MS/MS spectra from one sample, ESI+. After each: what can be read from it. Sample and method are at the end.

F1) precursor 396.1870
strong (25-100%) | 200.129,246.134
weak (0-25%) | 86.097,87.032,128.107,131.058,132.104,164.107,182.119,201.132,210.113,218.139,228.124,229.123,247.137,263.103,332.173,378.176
Ion formula probably C16H30NO10+. tR 0.9 min.
Fragment ions: m/z 86.097 C5H12N+ | m/z 128.107 C7H14NO+ | m/z 182.119 C10H16NO2+ | m/z 200.129 C10H18NO3+ loss of C6H12O7 | m/z 210.113 C11H16NO3+ loss of C5H14O7 | m/z 218.139 C10H20NO4+ loss of C6H10O6 | m/z 228.124 C11H18NO4+ loss of C5H12O6 | m/z 246.134 C11H20NO5+ loss of C5H10O5 | m/z 332.173 C15H26NO7+ loss of CH2O2 + H2O | m/z 378.176 C16H28NO9+ loss of H2O

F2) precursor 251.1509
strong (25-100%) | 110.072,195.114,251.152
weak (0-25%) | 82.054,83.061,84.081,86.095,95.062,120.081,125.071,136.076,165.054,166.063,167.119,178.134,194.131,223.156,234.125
Composition C12H19N4O2+; not identified further. tR 0.9 min.
Fragment ions: m/z 83.061 C4H7N2+ loss of C8H12N2O2 | m/z 84.081 C5H10N+ loss of C7H9N3O2 | m/z 110.072 C5H8N3+ loss of C7H11NO2 | m/z 120.081 C8H10N+ loss of C4H9N3O2 | m/z 125.071 C6H9N2O+ loss of C6H10N2O | m/z 136.076 C8H10NO+ loss of C4H9N3O | m/z 167.119 C9H15N2O+ loss of C3H4N2O | m/z 178.134 C10H16N3+ loss of C2H3NO2 | m/z 195.114 C10H15N2O2+ loss of C2H4N2 | m/z 223.156 C11H19N4O+ loss of CO | m/z 234.125 C12H16N3O2+ loss of NH3 | m/z 251.152 C12H19N4O2+ precursor

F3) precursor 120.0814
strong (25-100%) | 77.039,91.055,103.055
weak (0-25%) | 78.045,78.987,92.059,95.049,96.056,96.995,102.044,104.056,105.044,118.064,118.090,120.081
Composition C8H10N+; not identified further. tR 1.1 min.
Fragment ions: m/z 77.039 C6H5+ loss of C2H5N | m/z 91.055 C7H7+ loss of CH3N | m/z 103.055 C8H7+ loss of NH3 | m/z 120.081 C8H10N+ precursor

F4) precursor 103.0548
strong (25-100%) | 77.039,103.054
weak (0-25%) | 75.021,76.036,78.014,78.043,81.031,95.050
Composition C8H7+; not identified further. tR 1.1 min.
Fragment ions: m/z 77.039 C6H5+ loss of C2H2 | m/z 103.054 C8H7+ precursor

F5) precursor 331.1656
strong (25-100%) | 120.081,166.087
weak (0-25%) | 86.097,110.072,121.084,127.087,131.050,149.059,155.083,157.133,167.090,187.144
Composition C18H23N2O4+; not identified further. tR 1.1 min.
Fragment ions: m/z 86.097 C5H12N+ | m/z 120.081 C8H10N+ | m/z 127.087 C6H11N2O+ | m/z 131.050 C9H7O+ | m/z 155.083 C7H11N2O2+ loss of C11H12O2 | m/z 166.087 C9H12NO2+ loss of C9H11NO2

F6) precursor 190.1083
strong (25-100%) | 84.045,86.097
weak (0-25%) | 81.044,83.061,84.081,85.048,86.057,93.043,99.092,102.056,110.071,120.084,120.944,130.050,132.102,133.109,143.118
Composition C8H16NO4+; not identified further. Likely class: Carboxylic acids and derivatives. tR 1.2 min.
Fragment ions: m/z 84.045 C4H6NO+ loss of C4H10O3 | m/z 86.097 C5H12N+ loss of C3H4O4 | m/z 102.056 C4H8NO2+ loss of C4H8O2 | m/z 130.050 C5H8NO3+ loss of C3H8O | m/z 132.102 C6H14NO2+ loss of C2H2O2

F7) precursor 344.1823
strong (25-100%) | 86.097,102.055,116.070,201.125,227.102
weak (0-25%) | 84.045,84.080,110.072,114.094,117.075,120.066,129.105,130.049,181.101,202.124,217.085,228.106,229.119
Likely formula C15H25N3O6 ([M+H]+, ion C15H26N3O6+). Likely class: Carboxylic acids and derivatives. tR 1.2 min.
Fragment ions: m/z 84.045 C4H6NO+ | m/z 86.097 C5H12N+ | m/z 102.055 C4H8NO2+ | m/z 110.072 C5H8N3+ | m/z 116.070 C5H10NO2+ | m/z 120.066 C4H10NO3+ | m/z 181.101 C14H13+ loss of CH13N3O6 | m/z 202.124 C13H16NO+ loss of C2H10N2O5 | m/z 229.119 C10H17N2O4+ loss of C5H9NO2
Candidates for C15H25N3O6 [M+H]+, with the chance of each: Glu-Val-Pro, CC(C)C(NC(=O)C(N)CCC(=O)O)C(=O)N1CCCC1C(=O)O: 0.47 | Val-Glu-Pro, CC(C)C(N)C(=O)NC(CCC(=O)O)C(=O)N1CCCC1C(=O)O: 0.03 | something else: 0.50

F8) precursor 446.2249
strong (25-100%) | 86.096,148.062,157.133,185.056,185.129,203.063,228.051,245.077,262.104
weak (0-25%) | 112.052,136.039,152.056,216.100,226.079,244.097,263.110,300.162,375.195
Likely formula C18H31N5O8 ([M+H]+, ion C18H32N5O8+). Likely class: Polypeptides. tR 1.3 min.
Fragment ions: m/z 86.096 C5H12N+ | m/z 136.039 C7H6NO2+ | m/z 148.062 C6H6N5+ | m/z 157.133 C8H17N2O+ | m/z 185.056 C7H9N2O4+ | m/z 185.129 C9H17N2O2+ | m/z 216.100 C8H14N3O4+ | m/z 228.051 C9H10NO6+ | m/z 244.097 C14H14NO3+ | m/z 245.077 C9H13N2O6+ | m/z 262.104 C9H16N3O6+ loss of C9H16N2O2

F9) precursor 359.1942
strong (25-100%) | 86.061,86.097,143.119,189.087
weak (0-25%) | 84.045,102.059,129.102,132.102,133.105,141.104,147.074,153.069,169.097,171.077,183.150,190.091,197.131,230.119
Likely formula C15H26N4O6 ([M+H]+, ion C15H27N4O6+). Likely class: Carboxylic acids and derivatives. tR 1.3 min.
Fragment ions: m/z 84.045 C4H6NO+ | m/z 86.061 C4H8NO+ | m/z 86.097 C5H12N+ | m/z 129.102 C6H13N2O+ | m/z 132.102 C6H14NO2+ | m/z 169.097 C8H13N2O2+ loss of C7H14N2O4 | m/z 171.077 C7H11N2O3+ loss of C8H16N2O3 | m/z 183.150 C10H19N2O+ loss of C5H8N2O5 | m/z 189.087 C7H13N2O4+ loss of C8H14N2O2 | m/z 230.119 C14H16NO2+ loss of CH11N3O4
Candidates for C15H26N4O6 [M+H]+, with the chance of each: CC(C)CC(NC(=O)CN)C(=O)N1CC(O)CC1C(=O)NCC(=O)O (in silico): 0.10 | CCC(C)C(NC(=O)CN)C(=O)N1CC(O)CC1C(=O)NCC(=O)O (in silico): 0.04 | something else: 0.86

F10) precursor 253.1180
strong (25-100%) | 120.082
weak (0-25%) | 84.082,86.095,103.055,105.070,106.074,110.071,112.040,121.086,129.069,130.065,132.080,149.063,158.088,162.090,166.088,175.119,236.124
Likely formula C12H16N2O4 ([M+H]+, ion C12H17N2O4+). Likely class: Carboxylic acids and derivatives. tR 1.7 min.
Fragment ions: m/z 103.055 C8H7+ loss of C4H10N2O4 | m/z 105.070 C8H9+ loss of C4H8N2O4 | m/z 120.082 C8H10N+ loss of C4H7NO4 | m/z 166.088 C9H12NO2+ loss of C3H5NO2

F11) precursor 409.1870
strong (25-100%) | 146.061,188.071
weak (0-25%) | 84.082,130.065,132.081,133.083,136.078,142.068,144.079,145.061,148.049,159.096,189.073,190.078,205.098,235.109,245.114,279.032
Composition C22H25N4O4+; not identified further. Likely class: Indoles and derivatives. tR 2.1 min.
Fragment ions: m/z 146.061 C9H8NO+ | m/z 188.071 C11H10NO2+ | m/z 205.098 C11H13N2O2+
Candidates for C11H12N2O2 [2M+H]+, with the chance of each: Tryptophan, NC(Cc1c[nH]c2ccccc12)C(=O)O: 0.30 | something else: 0.70

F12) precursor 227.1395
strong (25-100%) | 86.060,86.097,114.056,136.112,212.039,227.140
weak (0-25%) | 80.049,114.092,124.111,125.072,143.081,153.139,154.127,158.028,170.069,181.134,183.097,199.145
[M+H]+ of C11H18N2O3. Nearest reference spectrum cyclo(L-Leu-L-4-Hyp), CC(C)CC1NC(=O)C2CC(O)CN2C1=O; the fit is partial, so an isomer is as likely. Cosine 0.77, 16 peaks. tR 2.5 min.
Fragment ions: m/z 80.049 C5H6N+ loss of C6H13NO3 | m/z 86.060 C4H8NO+ loss of C7H11NO2 | m/z 86.097 C5H12N+ loss of C6H7NO3 | m/z 114.056 C5H8NO2+ loss of C6H11NO | m/z 114.092 C6H12NO+ loss of C5H7NO2 | m/z 136.112 C9H14N+ loss of C2H5NO3 | m/z 143.081 C6H11N2O2+ loss of C5H8O | m/z 153.139 C9H17N2+ loss of C2H2O3 | m/z 170.069 C7H10N2O3+• | m/z 181.134 C10H17N2O+ loss of CH2O2 | m/z 199.145 C10H19N2O2+ loss of CO | m/z 227.140 C11H19N2O3+ precursor

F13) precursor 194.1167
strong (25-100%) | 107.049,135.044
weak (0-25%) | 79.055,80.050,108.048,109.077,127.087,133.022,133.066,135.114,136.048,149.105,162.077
Composition C11H16NO2+; not identified further. tR 4.0 min.
Fragment ions: m/z 79.055 C6H7+ loss of C5H9NO2 | m/z 80.050 C5H6N+ loss of C6H10O2 | m/z 107.049 C7H7O+ loss of C4H9NO | m/z 133.066 C9H9O+ loss of C2H7NO | m/z 135.044 C8H7O2+ loss of C3H9N

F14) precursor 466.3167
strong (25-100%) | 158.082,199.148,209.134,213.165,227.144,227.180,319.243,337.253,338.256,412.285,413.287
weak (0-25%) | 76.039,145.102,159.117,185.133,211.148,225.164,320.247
C26H43NO6, seen as [M+H]+. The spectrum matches glycocholic acid, CC(CCC(=O)NCC(=O)O)C1CCC2C3C(O)CC4CC(O)CCC4(C)C3CC(O)C12C (MSI level 2). Class: Lipids and lipid-like molecules > Steroids and steroid derivatives. tR 4.3 min.
Fragment ions: m/z 76.039 C2H6NO2+ | m/z 145.102 C11H13+ | m/z 158.082 C7H12NO3+ (*C(C)CCC(=O)NCC(=O)O) | m/z 159.117 C12H15+ | m/z 185.133 C14H17+ | m/z 209.134 C16H17+ | m/z 211.148 C16H19+ | m/z 213.165 C16H21+ | m/z 225.164 C17H21+ | m/z 227.144 C16H19O+ | m/z 227.180 C17H23+ | m/z 319.243 C24H31+ loss of C2H13NO6 | m/z 337.253 C24H33O+ loss of C2H11NO5 | m/z 412.285 C26H38NO3+ loss of 3 H2O

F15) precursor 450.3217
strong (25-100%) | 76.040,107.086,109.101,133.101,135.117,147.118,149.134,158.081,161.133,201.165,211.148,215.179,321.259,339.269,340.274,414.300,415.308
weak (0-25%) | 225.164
[M+H]+ of Glycoursodeoxycholic acid (C26H43NO5); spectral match. CC(CCC(=O)NCC(=O)O)C1CCC2C3C(O)CC4CC(O)CCC4(C)C3CCC12C Could also be glycodeoxycholic acid (CC(CCC(=O)NCC(=O)O)C1CCC2C3CCC4CC(O)CCC4(C)C3CC(O)C12C). (Steroids and steroid derivatives). tR 5.1 min.
Fragment ions: m/z 76.040 C2H6NO2+ | m/z 107.086 C8H11+ | m/z 109.101 C8H13+ | m/z 133.101 C10H13+ | m/z 135.117 C10H15+ | m/z 147.118 C11H15+ | m/z 158.081 C7H12NO3+ | m/z 161.133 C12H17+ | m/z 201.165 C15H21+ | m/z 211.148 C16H19+ | m/z 225.164 C17H21+ | m/z 321.259 C24H33+ loss of C2H11NO5 | m/z 339.269 C24H35O+ loss of C2H9NO4 | m/z 414.300 C26H40NO3+ loss of 2 H2O

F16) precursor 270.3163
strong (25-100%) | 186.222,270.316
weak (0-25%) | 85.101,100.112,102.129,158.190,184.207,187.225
Composition C18H40N+; not identified further. Likely class: Organonitrogen compounds. tR 5.4 min.
Fragment ions: m/z 85.101 C6H13+ loss of C12H27N | m/z 102.129 C6H16N+ loss of C12H24 | m/z 184.207 C12H26N+ loss of C6H14 | m/z 186.222 C12H28N+ loss of C6H12 | m/z 270.316 C18H40N+ precursor

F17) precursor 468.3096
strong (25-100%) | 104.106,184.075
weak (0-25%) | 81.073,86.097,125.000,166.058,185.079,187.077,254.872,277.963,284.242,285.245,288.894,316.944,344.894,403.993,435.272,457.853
Lipid: LPC 14:0 (C22H46NO7P, [M+H]+). Branching and the place of the chain on the backbone are not determined. tR 5.5 min.
Fragment ions: m/z 86.097 C5H12N+ | m/z 104.106 C5H14NO+ | m/z 125.000 C2H6O4P+ | m/z 184.075 C5H15NO4P+ | m/z 187.077 C12H11O2+ | m/z 285.245 C20H31N+•

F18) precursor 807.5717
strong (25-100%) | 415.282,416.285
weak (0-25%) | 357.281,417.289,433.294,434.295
Composition C48H80NaO8+; not identified further. Likely class: Steroids and steroid derivatives. tR 5.9 min.
Fragment ions: m/z 415.282 C24H40NaO4+ | m/z 433.294 C24H42NaO5+

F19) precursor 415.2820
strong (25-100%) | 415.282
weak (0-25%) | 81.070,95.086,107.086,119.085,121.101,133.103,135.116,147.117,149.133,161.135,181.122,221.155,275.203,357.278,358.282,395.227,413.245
Composition C24H40NaO4+; not identified further. Likely class: Steroids and steroid derivatives. May be an in-source fragment. tR 6.0 min.
Fragment ions: m/z 81.070 C6H9+ | m/z 95.086 C7H11+ | m/z 107.086 C8H11+ | m/z 119.085 C9H11+ | m/z 121.101 C9H13+ | m/z 147.117 C11H15+ | m/z 149.133 C11H17+ | m/z 181.122 C11H17O2+ | m/z 221.155 C14H21O2+ loss of C10H19NaO2 | m/z 357.278 C22H38NaO2+ loss of C2H2O2 | m/z 415.282 C24H40NaO4+ precursor

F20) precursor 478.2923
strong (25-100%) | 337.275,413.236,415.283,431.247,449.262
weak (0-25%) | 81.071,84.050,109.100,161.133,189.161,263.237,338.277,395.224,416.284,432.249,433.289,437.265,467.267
LPE 18:2, C23H44NO7P, [M+H]+; lysophosphatidylethanolamine by its class-specific fragments. tR 6.0 min.
Fragment ions: m/z 81.071 C6H9+ | m/z 161.133 C12H17+ | m/z 263.237 C18H31O+ | m/z 337.275 C21H37O3+ loss of C2H8NO4P | m/z 395.224 C21H34NO4P+• | m/z 431.247 C21H38NO6P+•

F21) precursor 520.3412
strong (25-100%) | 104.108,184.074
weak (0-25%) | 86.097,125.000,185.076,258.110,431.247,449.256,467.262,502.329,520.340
lysophosphatidylcholine; LPC 18:2; C26H50NO7P; [M+H]+. tR 6.0 min.
Fragment ions: m/z 86.097 C5H12N+ | m/z 104.108 C5H14NO+ | m/z 125.000 C2H6O4P+ | m/z 184.074 C5H15NO4P+ | m/z 520.340 C26H51NO7P+ precursor

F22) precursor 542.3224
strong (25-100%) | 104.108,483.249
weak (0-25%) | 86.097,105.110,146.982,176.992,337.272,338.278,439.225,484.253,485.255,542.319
Likely formula C26H50NO7P ([M+Na]+, ion C26H50NNaO7P+). Likely class: Glycerophospholipids. tR 6.0 min.
Fragment ions: m/z 86.097 C5H12N+ | m/z 104.108 C5H14NO+ | m/z 146.982 C2H5NaO4P+ | m/z 337.272 C19H38NaO3+ | m/z 483.249 C23H41NaO7P+ loss of C3H9N | m/z 542.319 C26H50NNaO7P+ precursor

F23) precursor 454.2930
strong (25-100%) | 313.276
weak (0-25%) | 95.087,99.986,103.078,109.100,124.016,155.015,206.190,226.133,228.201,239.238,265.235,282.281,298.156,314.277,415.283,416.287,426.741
LPE 16:0, C21H44NO7P, [M+H]+; lysophosphatidylethanolamine by its class-specific fragments. tR 6.2 min.
Fragment ions: m/z 95.087 C7H11+ | m/z 124.016 C2H7NO3P+ | m/z 239.238 C16H31O+ | m/z 282.281 C18H36NO+ loss of C3H9O6P | m/z 313.276 C19H37O3+ loss of C2H8NO4P | m/z 415.283 C19H44O7P+ loss of C2HN

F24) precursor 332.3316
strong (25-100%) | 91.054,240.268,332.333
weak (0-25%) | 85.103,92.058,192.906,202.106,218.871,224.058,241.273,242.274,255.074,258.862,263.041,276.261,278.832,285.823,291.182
Benzyl-dimethyl-tetradecylammonium, CCCCCCCCCCCCCC[N+](C)(C)Cc1ccccc1 or a close isomer (C23H42N, [M]+). Likely class: Benzene and substituted derivatives. tR 6.2 min.
Fragment ions: m/z 91.054 C7H7+ | m/z 240.268 C16H34N+ loss of C7H8 | m/z 332.333 C23H42N+ precursor
Candidates for C23H42N [M]+, with the chance of each: Benzyl-dimethyl-tetradecylammonium, CCCCCCCCCCCCCC[N+](C)(C)Cc1ccccc1: 0.91 | something else: 0.09

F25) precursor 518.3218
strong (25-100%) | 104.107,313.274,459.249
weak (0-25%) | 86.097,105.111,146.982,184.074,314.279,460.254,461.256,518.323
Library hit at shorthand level: LPC 16:0 | C24H50NO7P | [M+Na]+. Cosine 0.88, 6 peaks. tR 6.2 min.
Fragment ions: m/z 86.097 C5H12N+ | m/z 104.107 C5H14NO+ | m/z 146.982 C2H5NaO4P+ | m/z 313.274 C19H37O3+ | m/z 459.249 C21H41NaO7P+ loss of C3H9N | m/z 518.323 C24H50NNaO7P+ precursor

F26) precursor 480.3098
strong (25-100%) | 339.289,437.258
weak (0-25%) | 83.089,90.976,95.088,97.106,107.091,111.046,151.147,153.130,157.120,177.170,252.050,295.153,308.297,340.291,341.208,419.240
Lipid: LPE 18:1 (C23H46NO7P, [M+H]+). tR 6.3 min.
Fragment ions: m/z 308.297 C20H38NO+ loss of C3H9O6P

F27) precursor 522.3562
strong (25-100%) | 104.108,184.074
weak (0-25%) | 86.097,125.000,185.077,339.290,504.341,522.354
Lipid: LPC 18:1 (C26H52NO7P, [M+H]+). tR 6.3 min.
Fragment ions: m/z 86.097 C5H12N+ | m/z 104.108 C5H14NO+ | m/z 125.000 C2H6O4P+ | m/z 184.074 C5H15NO4P+ | m/z 522.354 C26H53NO7P+ precursor

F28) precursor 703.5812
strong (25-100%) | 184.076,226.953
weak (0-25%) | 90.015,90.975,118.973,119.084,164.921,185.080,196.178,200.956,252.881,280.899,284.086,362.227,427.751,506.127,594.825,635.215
Unassigned. tR 6.4 min.

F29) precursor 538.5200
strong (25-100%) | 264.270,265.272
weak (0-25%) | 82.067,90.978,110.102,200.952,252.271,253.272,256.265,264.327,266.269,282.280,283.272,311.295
ceramide; Cer 18:1;O2/16:0; C34H67NO3; [M+H]+. tR 6.8 min.
Fragment ions: m/z 264.270 C18H34N+ | m/z 282.280 C18H36NO+

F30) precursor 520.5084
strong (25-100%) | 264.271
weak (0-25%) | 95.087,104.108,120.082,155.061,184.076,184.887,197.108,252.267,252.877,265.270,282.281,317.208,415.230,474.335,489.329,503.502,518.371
Level 3: Cer 18:1;O2/16:0 | C34H67NO3 | [M+H-H2O]+. tR 6.8 min.
Fragment ions: m/z 95.087 C7H11+ | m/z 120.082 C8H10N+ | m/z 282.281 C18H36NO+

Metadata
Source: Flavonifractor plautii
Acquired on: maXis
Study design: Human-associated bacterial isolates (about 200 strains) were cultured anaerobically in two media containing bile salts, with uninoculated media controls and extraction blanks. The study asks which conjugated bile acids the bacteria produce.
Run details: medium: fecal culture medium with bile salts; extract: methanol; strain: Clostridium orbiscindens CC43_001K; method: polar C18 reverse phase, positive ESI, maXis Q-ToF; material: bacterial culture; time: 72 h anaerobic incubation
Data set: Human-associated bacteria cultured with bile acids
